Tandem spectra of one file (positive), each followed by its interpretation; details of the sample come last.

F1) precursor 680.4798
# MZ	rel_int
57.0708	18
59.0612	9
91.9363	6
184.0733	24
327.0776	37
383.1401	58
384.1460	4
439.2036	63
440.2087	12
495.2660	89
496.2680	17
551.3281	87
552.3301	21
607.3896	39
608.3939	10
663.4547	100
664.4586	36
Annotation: The ion is C42H67NO4P+. RT = 9.0 min.
Fragment ions: 57.0708 C4H9+ | 327.0776 C18H16O4P+ | 383.1401 C22H24O4P+ | 439.2036 C26H32O4P+ | 495.2660 C30H40O4P+ | 551.3281 C34H48O4P+ | 607.3896 C38H56O4P+ | 663.4547 C42H64O4P+

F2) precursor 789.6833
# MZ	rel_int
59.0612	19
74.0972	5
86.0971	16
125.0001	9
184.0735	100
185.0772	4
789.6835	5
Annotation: [M+H]+ of SM 40:0;O2, C45H93N2O6P (rule-based lipid annotation). Only the total of carbons and double bonds is known. RT = 11.1 min.
Fragment ions: 59.0612 C2H7N2+ | 74.0972 C4H12N+ | 86.0971 C5H12N+ | 125.0001 C2H6O4P+ | 789.6835 C45H94N2O6P+ precursor

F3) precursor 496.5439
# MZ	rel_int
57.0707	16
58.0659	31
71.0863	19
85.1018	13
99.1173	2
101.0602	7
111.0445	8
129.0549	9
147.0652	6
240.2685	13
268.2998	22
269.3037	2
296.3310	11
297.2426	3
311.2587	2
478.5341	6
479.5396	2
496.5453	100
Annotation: Ion C33H70NO+, likely [M+H]+ of C33H69NO; structure open. RT = 8.6 min.
Fragment ions: 57.0707 C4H9+ | 58.0659 C3H8N+ | 71.0863 C5H11+ | 85.1018 C6H13+ | 99.1173 C7H15+ | 240.2685 C16H34N+ | 268.2998 C18H38N+ | 296.3310 C20H42N+ | 478.5341 C33H68N+ | 496.5453 C33H70NO+ precursor

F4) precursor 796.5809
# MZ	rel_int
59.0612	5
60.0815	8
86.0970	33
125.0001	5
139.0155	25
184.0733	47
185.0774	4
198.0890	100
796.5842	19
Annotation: Ion C45H83NO8P+, likely [M+H]+ of C45H82NO8P; structure open. Class: Glycerophospholipids. RT = 7.3 min.
Fragment ions: 60.0815 C3H10N+ | 86.0970 C5H12N+ | 125.0001 C2H6O4P+ | 139.0155 C3H8O4P+ | 198.0890 C6H17NO4P+ | 796.5842 C45H83NO8P+ precursor
Structure candidates for C45H83NO8P [M]+, most likely first: CCCCCC=CCC=CCC=CCC=CCCCC(=O)OC(COC(=O)CCCCCCCCCCCCCCC)COP(=O)(OC)OCC[N+](C)(C)C (in silico): 6% | CCCCCC=CCC=CCCCCCCCC(=O)OCC(COP(=O)(OC)OCC[N+](C)(C)C)OC(=O)CCCCCCCC=CCC=CCCCCC (in silico): 6% | none of these: 88%

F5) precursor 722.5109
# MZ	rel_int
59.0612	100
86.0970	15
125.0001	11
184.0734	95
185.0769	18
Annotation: Formula only (level 4): ion C41H73NO7P+; adduct uncertain. RT = 9.7 min.
Fragment ions: 86.0970 C5H12N+ | 125.0001 C2H6O4P+

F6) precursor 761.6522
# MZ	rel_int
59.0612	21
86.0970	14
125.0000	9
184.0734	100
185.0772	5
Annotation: [M+H]+ of SM 38:0;O2, C43H89N2O6P (rule-based lipid annotation). RT = 10.6 min.
Fragment ions: 59.0612 C2H7N2+ | 86.0970 C5H12N+ | 125.0000 C2H6O4P+

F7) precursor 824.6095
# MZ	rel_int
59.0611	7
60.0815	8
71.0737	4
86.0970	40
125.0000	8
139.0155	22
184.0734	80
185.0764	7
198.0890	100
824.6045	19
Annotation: Ion C47H87NO8P+, likely [M+H]+ of C47H86NO8P; structure open. RT = 8.9 min.
Fragment ions: 60.0815 C3H10N+ | 86.0970 C5H12N+ | 125.0000 C2H6O4P+ | 139.0155 C3H8O4P+ | 198.0890 C6H17NO4P+

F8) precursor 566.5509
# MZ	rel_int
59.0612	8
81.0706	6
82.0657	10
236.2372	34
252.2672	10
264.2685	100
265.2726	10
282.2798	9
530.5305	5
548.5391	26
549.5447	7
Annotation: Fragments are those of a ceramide. Mass fits Cer 36:1;O2, C36H71NO3, as [M+H]+. Only the total of carbons and double bonds is known. RT = 10.5 min.
Fragment ions: 81.0706 C6H9+ | 82.0657 C5H8N+ | 236.2372 C16H30N+ | 264.2685 C18H34N+ | 282.2798 C18H36NO+ | 530.5305 C36H68NO+ | 548.5391 C36H70NO2+

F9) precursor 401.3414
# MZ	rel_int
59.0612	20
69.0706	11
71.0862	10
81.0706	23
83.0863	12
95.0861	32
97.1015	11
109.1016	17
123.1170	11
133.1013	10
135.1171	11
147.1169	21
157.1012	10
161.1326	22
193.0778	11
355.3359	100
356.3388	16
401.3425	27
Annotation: Ion C27H45O2+, likely [M+H]+ of C27H44O2; structure open. RT = 10.8 min.
Fragment ions: 69.0706 C5H9+ | 71.0862 C5H11+ | 81.0706 C6H9+ | 83.0863 C6H11+ | 95.0861 C7H11+ | 97.1015 C7H13+ | 109.1016 C8H13+ | 123.1170 C9H15+ | 133.1013 C10H13+ | 135.1171 C10H15+ | 147.1169 C11H15+ | 157.1012 C12H13+ | 161.1326 C12H17+ | 355.3359 C26H43+ | 401.3425 C27H45O2+ precursor

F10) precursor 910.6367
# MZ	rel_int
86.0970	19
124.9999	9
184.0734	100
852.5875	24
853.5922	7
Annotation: No annotation. RT = 7.4 min

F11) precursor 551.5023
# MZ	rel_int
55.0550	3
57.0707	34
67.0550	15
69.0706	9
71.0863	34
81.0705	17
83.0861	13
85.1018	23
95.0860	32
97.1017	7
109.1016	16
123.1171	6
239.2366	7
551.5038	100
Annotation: The ion is C35H67O4+. Class: Glycerolipids. RT = 10.9 min.
Fragment ions: 55.0550 C4H7+ | 57.0707 C4H9+ | 67.0550 C5H7+ | 69.0706 C5H9+ | 71.0863 C5H11+ | 81.0705 C6H9+ | 83.0861 C6H11+ | 85.1018 C6H13+ | 95.0860 C7H11+ | 97.1017 C7H13+ | 109.1016 C8H13+ | 123.1171 C9H15+ | 239.2366 C16H31O+ | 551.5038 C35H67O4+ precursor

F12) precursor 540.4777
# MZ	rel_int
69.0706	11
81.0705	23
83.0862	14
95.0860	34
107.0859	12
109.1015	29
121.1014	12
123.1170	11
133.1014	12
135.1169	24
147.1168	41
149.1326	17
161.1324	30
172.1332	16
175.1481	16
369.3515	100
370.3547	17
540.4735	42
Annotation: Ion C36H62NO2+, likely [M+H]+ of C36H61NO2; structure open. RT = 11.1 min.
Fragment ions: 69.0706 C5H9+ | 81.0705 C6H9+ | 83.0862 C6H11+ | 95.0860 C7H11+ | 107.0859 C8H11+ | 109.1015 C8H13+ | 121.1014 C9H13+ | 123.1170 C9H15+ | 133.1014 C10H13+ | 135.1169 C10H15+ | 147.1168 C11H15+ | 149.1326 C11H17+ | 161.1324 C12H17+ | 172.1332 C9H18NO2+ | 175.1481 C13H19+ | 369.3515 C27H45+ | 540.4735 C36H62NO2+ precursor
Structure candidates for C36H61NO2 [M+H]+, most likely first: CC(C)CCCC(C)C1CCC2C3CC=C4CC(NCC5(CC(=O)O)CCCCC5)CCC4(C)C3CCC12C (in silico): 9% | CC(C)CCCC(C)C1CCC2C3CC=C4CC(OC(=O)CC5(CN)CCCCC5)CCC4(C)C3CCC12C (in silico): 6% | none of these: 85%

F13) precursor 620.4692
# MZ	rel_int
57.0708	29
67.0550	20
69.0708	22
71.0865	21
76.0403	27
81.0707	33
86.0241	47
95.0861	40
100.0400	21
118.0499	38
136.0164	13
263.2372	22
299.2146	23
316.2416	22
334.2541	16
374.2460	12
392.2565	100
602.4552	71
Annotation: Formula only (level 4): C33H66NO7P, [M+H]+. RT = 9.1 min.
Fragment ions: 57.0708 C4H9+ | 67.0550 C5H7+ | 69.0708 C5H9+ | 71.0865 C5H11+ | 76.0403 C2H6NO2+ | 81.0707 C6H9+ | 86.0241 C3H4NO2+ | 95.0861 C7H11+ | 100.0400 C4H6NO2+ | 118.0499 C4H8NO3+ | 136.0164 C3H7NO3P+ | 263.2372 C18H31O+ | 374.2460 C19H37NO4P+ | 392.2565 C19H39NO5P+ | 602.4552 C33H65NO6P+

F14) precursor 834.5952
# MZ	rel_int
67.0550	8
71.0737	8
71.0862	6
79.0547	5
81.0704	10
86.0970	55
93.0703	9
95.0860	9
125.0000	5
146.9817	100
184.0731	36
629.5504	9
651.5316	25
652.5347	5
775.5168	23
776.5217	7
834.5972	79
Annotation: The ion is C46H86NNaO8P+. Class: Glycerophospholipids. RT = 9.5 min.
Fragment ions: 67.0550 C5H7+ | 71.0862 C5H11+ | 79.0547 C6H7+ | 81.0704 C6H9+ | 86.0970 C5H12N+ | 93.0703 C7H9+ | 95.0860 C7H11+ | 146.9817 C2H5NaO4P+ | 834.5972 C46H86NNaO8P+ precursor

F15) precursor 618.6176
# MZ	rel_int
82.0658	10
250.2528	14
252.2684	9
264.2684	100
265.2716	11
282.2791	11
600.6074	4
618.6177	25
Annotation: The ion is C41H80NO2+. Class: Sphingolipids. RT = 11.6 min.
Fragment ions: 82.0658 C5H8N+ | 250.2528 C17H32N+ | 252.2684 C17H34N+ | 264.2684 C18H34N+ | 282.2791 C18H36NO+ | 600.6074 C41H78NO+ | 618.6177 C41H80NO2+ precursor

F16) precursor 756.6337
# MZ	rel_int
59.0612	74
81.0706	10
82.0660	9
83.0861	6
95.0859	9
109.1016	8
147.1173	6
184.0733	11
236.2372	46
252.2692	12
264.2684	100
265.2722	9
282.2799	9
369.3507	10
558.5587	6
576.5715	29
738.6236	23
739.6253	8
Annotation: [M+H]+ of HexCer 38:1;O2, C44H85NO8 (rule-based lipid annotation). RT = 10.6 min.
Fragment ions: 81.0706 C6H9+ | 82.0660 C5H8N+ | 83.0861 C6H11+ | 95.0859 C7H11+ | 109.1016 C8H13+ | 147.1173 C11H15+ | 236.2372 C16H30N+ | 252.2692 C17H34N+ | 264.2684 C18H34N+ | 282.2799 C18H36NO+ | 369.3507 C27H45+ | 558.5587 C38H72NO+ | 576.5715 C38H74NO2+ | 738.6236 C44H84NO7+

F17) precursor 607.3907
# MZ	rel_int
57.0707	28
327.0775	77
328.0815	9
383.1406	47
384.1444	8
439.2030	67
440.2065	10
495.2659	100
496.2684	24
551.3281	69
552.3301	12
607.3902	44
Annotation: Ion C38H56O4P+, likely [M+H]+ of C38H55O4P; structure open. RT = 9.1 min.
Fragment ions: 57.0707 C4H9+ | 327.0775 C18H16O4P+ | 383.1406 C22H24O4P+ | 439.2030 C26H32O4P+ | 495.2659 C30H40O4P+ | 551.3281 C34H48O4P+ | 607.3902 C38H56O4P+ precursor
Structure candidates for C38H55O4P [M+H]+, most likely first: CC(C)(C)c1ccc(OP(=O)(Oc2ccc(C(C)(C)C)cc2C(C)(C)C)Oc2ccc(C(C)(C)C)cc2C(C)(C)C)cc1 (in silico): 15% | (2-tert-butylphenyl) bis(2,4-ditert-butylphenyl) phosphate, CC(C)(C)c1ccc(OP(=O)(Oc2ccccc2C(C)(C)C)Oc2ccc(C(C)(C)C)cc2C(C)(C)C)c(C(C)(C)C)c1: 14% | none of these: 71%

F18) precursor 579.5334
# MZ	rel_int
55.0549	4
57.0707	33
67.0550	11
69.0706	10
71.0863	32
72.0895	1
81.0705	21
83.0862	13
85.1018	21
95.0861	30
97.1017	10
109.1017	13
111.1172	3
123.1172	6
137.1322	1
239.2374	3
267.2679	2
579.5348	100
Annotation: The ion is C37H71O4+. RT = 11.3 min.
Fragment ions: 55.0549 C4H7+ | 57.0707 C4H9+ | 67.0550 C5H7+ | 69.0706 C5H9+ | 71.0863 C5H11+ | 81.0705 C6H9+ | 83.0862 C6H11+ | 85.1018 C6H13+ | 95.0861 C7H11+ | 97.1017 C7H13+ | 109.1017 C8H13+ | 111.1172 C8H15+ | 123.1172 C9H15+ | 137.1322 C10H17+ | 239.2374 C16H31O+ | 267.2679 C18H35O+ | 579.5348 C37H71O4+ precursor

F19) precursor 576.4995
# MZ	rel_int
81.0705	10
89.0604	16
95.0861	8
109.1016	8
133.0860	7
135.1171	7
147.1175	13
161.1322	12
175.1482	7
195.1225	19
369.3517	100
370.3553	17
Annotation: Ion C36H66NO4+, likely [M+NH4]+ of C36H62O4; structure open. RT = 9.4 min.
Fragment ions: 81.0705 C6H9+ | 95.0861 C7H11+ | 109.1016 C8H13+ | 135.1171 C10H15+ | 147.1175 C11H15+ | 161.1322 C12H17+ | 175.1482 C13H19+ | 369.3517 C27H45+
Structure candidates for C36H62O4 [M+NH4]+, most likely first: CC(C)CCCC(C)C1CCC2C3CC=C4CC(OC(=O)OCCCCCCCCO)CCC4(C)C3CCC12C: 6% | CC(C)CCCC(C)C1CCC2C3CC=C4CC(OCCCC(=O)OC(C)(C)CCO)CCC4(C)C3CCC12C: 3% | CCCCOCCOCCC(=O)OC1CCC2(C)C(=CCC3C2CCC2(C)C(C(C)CCCC(C)C)CCC32)C1 (in silico): 3% | none of these: 88%

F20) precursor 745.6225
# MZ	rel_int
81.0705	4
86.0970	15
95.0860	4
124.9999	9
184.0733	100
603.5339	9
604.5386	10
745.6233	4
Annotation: Fragments are those of a sphingomyelin. Mass fits SM 37:1;O2, C42H85N2O6P, as [M+H]+. Sum composition; the individual chains are not resolved. RT = 9.5 min.
Fragment ions: 81.0705 C6H9+ | 86.0970 C5H12N+ | 95.0860 C7H11+ | 124.9999 C2H6O4P+ | 745.6233 C42H86N2O6P+ precursor

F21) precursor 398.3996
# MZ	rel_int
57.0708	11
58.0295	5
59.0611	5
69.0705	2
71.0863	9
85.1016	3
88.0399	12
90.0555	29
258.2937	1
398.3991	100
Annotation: Ion C25H52NO2+, likely [M+H]+ of C25H51NO2; structure open. RT = 9.8 min.
Fragment ions: 57.0708 C4H9+ | 58.0295 C2H4NO+ | 69.0705 C5H9+ | 71.0863 C5H11+ | 85.1016 C6H13+ | 88.0399 C3H6NO2+ | 90.0555 C3H8NO2+ | 398.3991 C25H52NO2+ precursor

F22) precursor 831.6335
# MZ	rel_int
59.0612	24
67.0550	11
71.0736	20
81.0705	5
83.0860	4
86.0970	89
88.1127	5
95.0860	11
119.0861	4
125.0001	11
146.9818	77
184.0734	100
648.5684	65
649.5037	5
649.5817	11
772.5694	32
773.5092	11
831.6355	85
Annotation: The ion is C47H89N2NaO6P+. RT = 9.0 min.
Fragment ions: 59.0612 C2H7N2+ | 67.0550 C5H7+ | 81.0705 C6H9+ | 83.0860 C6H11+ | 86.0970 C5H12N+ | 88.1127 C5H14N+ | 95.0860 C7H11+ | 119.0861 C9H11+ | 772.5694 C44H80NNaO6P+ | 831.6355 C47H89N2NaO6P+ precursor

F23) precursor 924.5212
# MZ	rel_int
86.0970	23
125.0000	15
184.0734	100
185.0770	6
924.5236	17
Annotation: Unassigned. RT = 7.8 min

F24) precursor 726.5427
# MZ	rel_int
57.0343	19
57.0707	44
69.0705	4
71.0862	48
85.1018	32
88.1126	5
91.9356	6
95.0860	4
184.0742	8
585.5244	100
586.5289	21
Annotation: The ion is C41H77NO7P+. RT = 8.7 min.
Fragment ions: 57.0343 C3H5O+ | 57.0707 C4H9+ | 69.0705 C5H9+ | 71.0862 C5H11+ | 85.1018 C6H13+ | 88.1126 C5H14N+ | 95.0860 C7H11+ | 585.5244 C39H69O3+

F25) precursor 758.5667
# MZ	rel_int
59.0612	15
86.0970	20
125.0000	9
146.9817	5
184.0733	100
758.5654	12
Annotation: [M+H]+ of PC 34:2, C42H80NO8P. RT = 8.4 min.
Fragment ions: 86.0970 C5H12N+ | 125.0000 C2H6O4P+ | 758.5654 C42H81NO8P+ precursor

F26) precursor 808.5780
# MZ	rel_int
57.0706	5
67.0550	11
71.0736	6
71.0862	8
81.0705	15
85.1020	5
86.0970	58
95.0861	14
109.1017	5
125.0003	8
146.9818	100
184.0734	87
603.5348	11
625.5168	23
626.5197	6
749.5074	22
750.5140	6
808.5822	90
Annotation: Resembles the [M+Na]+ spectrum of PC 34:1 (m/z 782.5670); the precursor differs by +C2H2. So [M+Na]+ of C44H84NO8P. Treat the relationship as a lead only. RT = 9.0 min.
Fragment ions: 71.0862 C5H11+ | 81.0705 C6H9+ | 86.0970 C5H12N+ | 95.0861 C7H11+ | 109.1017 C8H13+ | 146.9818 C2H5NaO4P+ | 749.5074 C41H75NaO8P+ | 808.5822 C44H84NNaO8P+ precursor

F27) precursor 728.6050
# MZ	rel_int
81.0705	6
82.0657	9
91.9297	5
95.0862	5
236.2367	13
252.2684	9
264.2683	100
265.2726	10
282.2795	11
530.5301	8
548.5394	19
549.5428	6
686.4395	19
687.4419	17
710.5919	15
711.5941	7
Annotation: [M+H]+ of HexCer 18:1;O2/18:0, C42H81NO8 (rule-based lipid annotation). Double-bond positions are not determined. RT = 9.2 min.
Fragment ions: 81.0705 C6H9+ | 82.0657 C5H8N+ | 95.0862 C7H11+ | 236.2367 C16H30N+ | 252.2684 C17H34N+ | 264.2683 C18H34N+ | 282.2795 C18H36NO+ | 530.5301 C36H68NO+ | 548.5394 C36H70NO2+ | 710.5919 C42H80NO7+

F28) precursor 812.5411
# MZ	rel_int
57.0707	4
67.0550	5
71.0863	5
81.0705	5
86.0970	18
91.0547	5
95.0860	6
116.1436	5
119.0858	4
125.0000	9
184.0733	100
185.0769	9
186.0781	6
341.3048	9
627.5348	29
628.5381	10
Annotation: The ion is C44H79NO10P+. RT = 7.3 min.
Fragment ions: 57.0707 C4H9+ | 67.0550 C5H7+ | 71.0863 C5H11+ | 81.0705 C6H9+ | 86.0970 C5H12N+ | 91.0547 C7H7+ | 95.0860 C7H11+ | 116.1436 C7H18N+ | 119.0858 C9H11+ | 125.0000 C2H6O4P+ | 341.3048 C21H41O3+ | 627.5348 C41H71O4+

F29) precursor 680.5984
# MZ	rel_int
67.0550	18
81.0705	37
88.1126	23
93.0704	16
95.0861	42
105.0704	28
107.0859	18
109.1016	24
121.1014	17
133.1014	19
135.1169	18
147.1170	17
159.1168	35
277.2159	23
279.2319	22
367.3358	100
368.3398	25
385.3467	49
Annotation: The ion is C45H78NO3+. RT = 10.8 min.
Fragment ions: 67.0550 C5H7+ | 81.0705 C6H9+ | 93.0704 C7H9+ | 95.0861 C7H11+ | 105.0704 C8H9+ | 107.0859 C8H11+ | 109.1016 C8H13+ | 121.1014 C9H13+ | 133.1014 C10H13+ | 135.1169 C10H15+ | 147.1170 C11H15+ | 159.1168 C12H15+ | 277.2159 C18H29O2+ | 279.2319 C18H31O2+ | 367.3358 C27H43+ | 385.3467 C27H45O+

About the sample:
Organism: Homo sapiens
This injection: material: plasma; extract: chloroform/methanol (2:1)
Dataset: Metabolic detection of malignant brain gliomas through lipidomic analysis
Tags: Malignant brain gliomas, Lipidomics
